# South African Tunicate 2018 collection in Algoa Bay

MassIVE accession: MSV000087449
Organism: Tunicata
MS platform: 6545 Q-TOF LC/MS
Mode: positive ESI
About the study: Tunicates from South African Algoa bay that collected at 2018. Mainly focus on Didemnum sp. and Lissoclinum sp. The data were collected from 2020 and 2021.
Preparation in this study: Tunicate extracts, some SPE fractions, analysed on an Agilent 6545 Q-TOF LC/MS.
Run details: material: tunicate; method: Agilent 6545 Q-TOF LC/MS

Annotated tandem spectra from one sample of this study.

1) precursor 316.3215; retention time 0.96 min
>10%: 57.070 [C4H9+], 71.086 [C5H11+], 106.086, 316.321 [C19H42NO2+ precursor] | <10%: 69.070 [C5H9+], 70.065, 85.100 [C6H13+], 88.075, 104.069, 107.088, 113.095, 133.100, 147.114, 149.096, 151.111, 197.132, 217.124, 243.136, 271.206, 273.182, 299.202, 301.286
Call: Composition C19H42NO2+; not identified further.

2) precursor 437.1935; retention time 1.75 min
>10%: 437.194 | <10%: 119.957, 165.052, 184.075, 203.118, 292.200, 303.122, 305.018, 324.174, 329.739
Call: Unknown.

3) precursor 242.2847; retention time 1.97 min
>10%: 57.070 [C4H9+ loss of C12H27N], 85.101 [C6H13+ loss of C10H23N], 117.068, 126.876, 128.046, 209.870 | <10%: 134.108, 203.102, 224.847
Call: Composition C16H36N+; not identified further. Likely class: Organonitrogen compounds.

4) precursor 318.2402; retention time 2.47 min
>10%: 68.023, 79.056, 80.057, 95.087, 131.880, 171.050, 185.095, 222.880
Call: Unassigned.

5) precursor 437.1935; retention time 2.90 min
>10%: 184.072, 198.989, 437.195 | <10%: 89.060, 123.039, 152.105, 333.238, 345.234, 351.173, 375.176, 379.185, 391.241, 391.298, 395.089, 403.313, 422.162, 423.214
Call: Unassigned.

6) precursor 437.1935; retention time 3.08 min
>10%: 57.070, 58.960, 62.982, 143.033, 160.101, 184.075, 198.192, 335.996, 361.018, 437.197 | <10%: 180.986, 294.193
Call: No annotation.

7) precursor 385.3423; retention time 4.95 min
>10%: 156.138 [C9H18NO+], 174.150 [C9H20NO2+], 186.221 [C12H28N+ loss of C10H17NO3], 367.332 [C22H43N2O2+ loss of H2O] | <10%: 71.084, 85.100, 97.100, 98.071, 133.088, 155.123, 157.141, 175.151, 181.134 [C10H17N2O+], 187.226, 229.229, 238.179, 287.881, 298.314, 325.176, 331.133, 368.333, 369.202
Call: Ion C22H45N2O3+, likely [M+H]+ of C22H44N2O3; structure open.
Structure candidates for C22H44N2O3 [M+H]+, most likely first: CCCCCCCCCCCCNC(=O)NCCCCCCCCC(=O)O (in silico), p=12%; other, p=88%

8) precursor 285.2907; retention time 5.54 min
>10%: 57.070 [C4H9+], 71.086 [C5H11+], 74.097 [C4H12N+], 85.102 [C6H13+], 186.221 [C12H28N+ loss of C5H9NO], 285.291 [C17H37N2O+ precursor] | <10%: 58.072, 80.948, 85.064 [C5H9O+], 93.031, 106.087, 116.073, 187.224, 197.096, 214.256, 240.100
Call: Ion C17H37N2O+, likely [M+H]+ of C17H36N2O; structure open. Likely class: Organic carbonic acids and derivatives.
Structure candidates for C17H36N2O [M+H]+, most likely first: 1-butyl-3-dodecylurea, CCCCCCCCCCCCNC(=O)NCCCC, p=19%; other, p=81%

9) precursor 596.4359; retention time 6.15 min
>10%: 57.071 [C4H9+], 102.091, 171.138 [C10H19O2+] | <10%: 57.032, 73.028 [C3H5O2+], 97.102, 106.086, 107.050, 115.073, 118.972, 127.111 [C8H15O+], 233.105, 438.531, 453.106, 482.261
Call: Ion C30H62NO10+, likely [M+NH4]+ of C30H58O10; structure open.
Structure candidates for C30H58O10 [M+NH4]+, most likely first: CCCCC(CC)C(=O)OCCOCCOCCOCCOCCOCCOCCOC(=O)C(CC)CCCC, p=31%; other, p=69%

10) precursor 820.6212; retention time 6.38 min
>10%: 85.100, 184.072 [C9H12O4+•], 309.191, 820.621 [C48H87NO7P+ precursor] | <10%: 155.104, 184.205, 270.280 [C17H36NO+], 568.375 [C31H55NO6P+], 671.383, 726.465, 729.325, 730.274, 741.027, 794.194, 808.102, 811.889
Call: Lipid: PC O-40:6 (C48H86NO7P, [M+H]+).

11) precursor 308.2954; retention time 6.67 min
>10%: 55.018 [C3H3O+], 55.055 [C4H7+], 57.069 [C4H9+], 67.055 [C5H7+], 69.071, 77.039 [C6H5+], 79.055 [C6H7+] | <10%: 51.023, 53.038, 56.039, 56.056, 70.066, 81.068, 132.902, 184.086, 186.131, 209.079
Call: Composition C20H38NO+; not identified further.

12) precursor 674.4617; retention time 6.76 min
>10%: 163.110, 267.122 [C14H19O5+], 323.185 [C18H27O5+], 324.190, 379.247 [C22H35O5+], 380.256 [C22H36O5+•], 415.174, 433.186 [C23H29O8+], 434.188, 471.236, 489.248 [C27H37O8+ loss of C12H27N], 490.252, 527.303, 528.304, 545.311 [C31H45O8+ loss of C8H19N], 546.310 [C30H44NO8+ loss of C9H20], 547.317, 639.424 [C39H59O7+ loss of H2O + NH3], 657.416 | <10%: 149.059 [C9H9O2+], 151.111 [C10H15O+], 584.363
Call: Composition C39H64NO8+; not identified further. Likely class: Benzene and substituted derivatives.

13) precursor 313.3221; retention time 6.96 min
>10%: 57.070 [C4H9+], 71.086 [C5H11+], 74.096 [C4H12N+], 85.102, 173.133, 187.111, 211.148, 214.252 [C14H32N+ loss of C5H9NO], 313.320 [C19H41N2O+ precursor] | <10%: 58.075, 69.069 [C5H9+], 72.089, 86.058, 102.091 [C5H12NO+], 159.118, 169.102, 209.135, 215.255, 227.141, 259.131, 267.210, 287.850
Call: Ion C19H41N2O+, likely [M+H]+ of C19H40N2O; structure open.
Structure candidates for C19H40N2O [M+H]+, most likely first: 1-butyl-3-tetradecylurea, CCCCCCCCCCCCCCNC(=O)NCCCC, p=15%; other, p=85%

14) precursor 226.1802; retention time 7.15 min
>10%: 55.055 [C4H7+ loss of C9H17NO2], 57.034 [C3H5O+ loss of C10H19NO], 67.054 [C5H7+ loss of C8H17NO2], 68.058, 69.070 [C5H9+ loss of C8H15NO2], 79.054 [C6H7+ loss of C7H17NO2], 81.070 [C6H9+ loss of C7H15NO2], 83.086 [C6H11+ loss of C7H13NO2], 83.950, 84.082 [C5H10N+ loss of C8H14O2], 84.090, 85.065 [C5H9O+ loss of C8H15NO], 93.069 [C7H9+ loss of C6H15NO2], 95.084, 97.063, 98.103, 107.086 [C8H11+ loss of C5H13NO2], 124.116, 131.084, 146.071, 171.113, 180.173
Call: Composition C13H24NO2+; not identified further.

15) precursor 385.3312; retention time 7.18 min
>10%: 57.070 [C4H9+], 69.070 [C5H9+], 71.049 [C4H7O+], 81.070 [C6H9+], 83.049 [C5H7O+], 83.085, 85.101 [C6H13+], 97.101 [C7H13+], 101.060 [C5H9O2+], 113.134, 120.065, 156.172, 173.132, 174.185, 331.134, 367.365, 385.331 [C23H45O4+ precursor] | <10%: 103.074, 212.232, 268.271, 285.148, 368.369
Call: Composition C23H45O4+; not identified further. Likely class: Fatty Acyls.

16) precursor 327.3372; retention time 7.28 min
>10%: 57.070 [C4H9+], 71.086 [C5H11+], 85.101 [C6H13+], 130.159 [C8H20N+ loss of C12H23NO], 144.175 [C9H22N+ loss of C11H21NO], 158.191 [C10H24N+ loss of C10H19NO], 172.205 [C11H26N+ loss of C9H17NO], 327.337 [C20H43N2O+ precursor] | <10%: 72.089, 89.060, 116.142, 155.065, 164.076, 164.118, 166.128, 173.092, 173.209, 201.129, 213.159, 268.158, 273.145, 311.193
Call: Ion C20H43N2O+, likely [M+H]+ of C20H42N2O; structure open.
Structure candidates for C20H42N2O [M+H]+, most likely first: 1-decyl-3-nonylurea, CCCCCCCCCCNC(=O)NCCCCCCCCC, p=9%; 1-octyl-3-undecylurea, CCCCCCCCCCCNC(=O)NCCCCCCCC, p=5%; other, p=86%

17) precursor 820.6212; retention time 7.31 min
>10%: 184.074 [C5H15NO4P+], 820.621 [C48H87NO7P+ precursor] | <10%: 121.100, 185.078, 687.106, 767.394
Call: [M+H]+ of PC O-40:6, C48H86NO7P (rule-based lipid annotation).

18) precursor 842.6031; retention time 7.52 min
>10%: 57.033 [C3H5O+], 71.086 [C5H11+], 81.069, 86.097 [C5H12N+], 146.981 [C2H5NaO4P+], 170.081 [C8H12NO3+], 184.071, 244.129, 264.268 [C18H34N+], 433.369 [C28H49O3+], 535.396, 637.560, 639.557, 640.565, 659.536, 660.543 [C39H76NNaO3P+ loss of C9H10O4], 783.528 [C45H77NaO7P+ loss of C3H9N], 784.531, 785.535 [C44H77NNaO7P+•] | <10%: 57.071 [C4H9+], 663.563, 842.602 [C48H86NNaO7P+ precursor]
Call: Ion C48H86NNaO7P+, likely [M+Na]+ of C48H86NO7P; structure open. Likely class: Glycerophospholipids.

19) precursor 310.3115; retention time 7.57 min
>10%: 55.018 [C3H3O+], 55.055 [C4H7+], 57.070 [C4H9+], 67.054 [C5H7+], 69.070 [C5H9+], 71.086 [C5H11+], 83.086 [C6H11+] | <10%: 58.065 [C3H8N+], 66.046, 68.056, 72.081 [C4H10N+], 73.028, 73.082, 79.053, 81.070, 83.048, 97.065, 107.087, 109.100, 146.095, 156.092, 169.100
Call: Composition C20H40NO+; not identified further.

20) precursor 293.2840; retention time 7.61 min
>10%: 55.055 [C4H7+], 57.070 [C4H9+], 67.055 [C5H7+], 69.070 [C5H9+], 79.054 [C6H7+], 81.069 [C6H9+], 83.085 [C6H11+], 91.054 [C7H7+], 93.071 [C7H9+], 107.085 | <10%: 55.017 [C3H3O+], 72.088, 95.086 [C7H11+ loss of C13H26O], 121.031, 123.115, 135.113, 170.084, 185.043, 200.104, 201.045, 231.096, 279.142
Call: Composition C20H37O+; not identified further.

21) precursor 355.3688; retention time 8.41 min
>10%: 130.159 [C8H20N+], 144.175 [C9H22N+], 186.222 [C12H28N+ loss of C10H19NO], 200.237 [C13H30N+ loss of C9H17NO], 355.368 [C22H47N2O+ precursor] | <10%: 57.071 [C4H9+], 69.070, 71.084, 85.101 [C6H13+], 90.056, 103.037, 113.078, 145.177, 158.190, 172.204, 187.180, 187.223, 205.109, 217.133, 254.142, 284.258, 340.197
Call: Ion C22H47N2O+, likely [M+H]+ of C22H46N2O; structure open.

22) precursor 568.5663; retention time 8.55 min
>10%: 57.070 [C4H9+], 70.064, 71.085 [C5H11+], 73.030, 88.075, 102.090, 103.094, 283.263 [C18H35O2+], 284.268, 284.296 [C18H38NO+], 285.297, 286.303, 311.295 [C20H39O2+], 312.297, 312.326 [C20H42NO+], 313.330, 568.570 [C36H74NO3+ precursor] | <10%: 83.086 [C6H11+], 133.064, 303.306 [C22H39+], 314.335, 331.337
Call: Composition C36H74NO3+; not identified further.

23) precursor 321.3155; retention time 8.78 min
>10%: 55.055 [C4H7+], 57.070 [C4H9+], 67.054 [C5H7+], 69.070 [C5H9+], 70.072, 71.085 [C5H11+], 79.054 [C6H7+], 81.070 [C6H9+], 83.086 [C6H11+], 93.070 [C7H9+], 95.085 [C7H11+] | <10%: 56.057, 57.033, 58.073, 59.049 [C3H7O+], 68.057, 77.037, 91.054 [C7H7+], 97.067, 97.102, 109.102 [C8H13+], 121.101 [C9H13+]
Call: Composition C22H41O+; not identified further.

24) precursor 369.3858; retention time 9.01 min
>10%: 57.071 [C4H9+], 130.159 [C8H20N+], 158.190 [C10H24N+], 186.221 [C12H28N+ loss of C11H21NO], 369.384 [C23H49N2O+ precursor] | <10%: 71.085 [C5H11+], 85.100 [C6H13+], 89.060, 102.127 [C6H16N+], 116.070, 131.161, 133.086, 143.108, 159.193, 187.223, 188.227, 214.253 [C14H32N+ loss of C9H17NO], 215.256, 268.263 [C17H34NO+ loss of C6H15N], 354.141
Call: Ion C23H49N2O+, likely [M+H]+ of C23H48N2O; structure open. Likely class: Organic carbonic acids and derivatives.
Structure candidates for C23H48N2O [M+H]+, most likely first: 1-decyl-3-dodecylurea, CCCCCCCCCCCCNC(=O)NCCCCCCCCCC, p=26%; 1-octyl-3-tetradecylurea, CCCCCCCCCCCCCCNC(=O)NCCCCCCCC, p=9%; other, p=65%

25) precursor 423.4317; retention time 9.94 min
>10%: 130.158 [C8H20N+], 212.237 [C14H30N+], 268.300 [C18H38N+ loss of C9H17NO], 423.431 [C27H55N2O+ precursor] | <10%: 57.070 [C4H9+], 69.071 [C5H9+], 71.086 [C5H11+], 83.085 [C6H11+], 84.087, 89.059, 97.101 [C7H13+], 133.088, 158.192, 184.207 [C12H26N+], 186.220, 214.252 [C14H32N+], 240.267, 241.270, 269.301, 270.303, 305.280, 368.231
Call: Ion C27H55N2O+, likely [M+H]+ of C27H54N2O; structure open.
Structure candidates for C27H54N2O [M+H]+, most likely first: CCCCCCCCC=CCCCCCCCCNC(=O)NCCCCCCCC (in silico), p=22%; other, p=78%
